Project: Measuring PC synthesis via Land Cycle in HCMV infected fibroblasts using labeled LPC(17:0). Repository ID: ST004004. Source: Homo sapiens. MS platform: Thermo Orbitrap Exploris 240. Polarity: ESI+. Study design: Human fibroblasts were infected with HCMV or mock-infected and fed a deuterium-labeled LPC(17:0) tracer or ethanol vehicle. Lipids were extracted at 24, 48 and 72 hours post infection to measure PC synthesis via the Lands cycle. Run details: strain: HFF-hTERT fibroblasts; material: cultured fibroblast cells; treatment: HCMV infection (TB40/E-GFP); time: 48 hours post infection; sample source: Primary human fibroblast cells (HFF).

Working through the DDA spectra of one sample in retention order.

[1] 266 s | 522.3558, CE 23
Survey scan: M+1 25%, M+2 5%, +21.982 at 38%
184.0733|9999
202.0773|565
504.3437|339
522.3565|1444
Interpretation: The ion is C26H53NO7P+. (p = 1.00).
Assigned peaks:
- m/z 184.0733 C5H15NO4P+
- m/z 522.3565 C26H53NO7P+ precursor

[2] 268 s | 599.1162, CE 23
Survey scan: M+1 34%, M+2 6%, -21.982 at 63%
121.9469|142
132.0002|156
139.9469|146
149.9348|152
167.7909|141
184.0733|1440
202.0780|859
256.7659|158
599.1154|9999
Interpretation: Formula C25H24BrFN8O4 ([M+H]+), rings plus double bonds: 17. No structure assigned.
Assigned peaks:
- m/z 149.9348 C3H2BrFN+
- m/z 202.0780 C11H9FN3+
- m/z 599.1154 C25H25BrFN8O4+ precursor

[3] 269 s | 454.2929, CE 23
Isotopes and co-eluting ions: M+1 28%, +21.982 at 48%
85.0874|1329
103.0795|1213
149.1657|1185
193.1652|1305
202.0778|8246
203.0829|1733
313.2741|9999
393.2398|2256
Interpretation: LPE 16:0, C21H44NO7P, [M+H]+; lysophosphatidylethanolamine by its class-specific fragments.
Assigned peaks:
- m/z 313.2741 C19H37O3+
- m/z 393.2398 C19H38O6P+ (C2H7NO lost)

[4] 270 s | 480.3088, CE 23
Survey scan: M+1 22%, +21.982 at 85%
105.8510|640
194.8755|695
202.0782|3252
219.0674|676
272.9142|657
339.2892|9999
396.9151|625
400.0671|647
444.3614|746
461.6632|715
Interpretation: Lipid: LPE 18:1 (C23H46NO7P, [M+H]+).
Assigned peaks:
- m/z 339.2892 C21H39O3+

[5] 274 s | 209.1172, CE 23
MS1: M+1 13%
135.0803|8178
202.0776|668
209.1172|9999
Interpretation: The ion is C12H17O3+. (p = 0.96).
Assigned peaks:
- m/z 135.0803 C9H11O+ (C3H6O2 lost)
- m/z 209.1172 C12H17O3+ precursor

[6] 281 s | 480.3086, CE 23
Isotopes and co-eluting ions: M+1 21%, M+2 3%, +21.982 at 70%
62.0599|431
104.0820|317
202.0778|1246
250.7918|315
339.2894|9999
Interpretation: Level 3: LPE 18:1 | C23H46NO7P | [M+H]+.
Assigned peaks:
- m/z 62.0599 C2H8NO+
- m/z 339.2894 C21H39O3+

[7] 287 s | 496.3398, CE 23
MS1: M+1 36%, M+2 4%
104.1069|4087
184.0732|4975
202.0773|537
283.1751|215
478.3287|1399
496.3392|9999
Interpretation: LPC 16:0, C24H50NO7P, [M+H]+; lysophosphatidylcholine by its class-specific fragments.
Assigned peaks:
- m/z 104.1069 C5H14NO+
- m/z 184.0732 C5H15NO4P+
- m/z 478.3287 C24H49NO6P+ (H2O lost)
- m/z 496.3392 C24H51NO7P+ precursor

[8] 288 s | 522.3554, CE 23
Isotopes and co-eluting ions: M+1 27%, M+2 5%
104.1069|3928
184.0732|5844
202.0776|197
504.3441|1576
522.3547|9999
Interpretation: LPC 18:1, C26H52NO7P, [M+H]+; lysophosphatidylcholine by its class-specific fragments.
Assigned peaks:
- m/z 104.1069 C5H14NO+
- m/z 184.0732 C5H15NO4P+
- m/z 504.3441 C26H51NO6P+ (H2O lost)
- m/z 522.3547 C26H53NO7P+ precursor
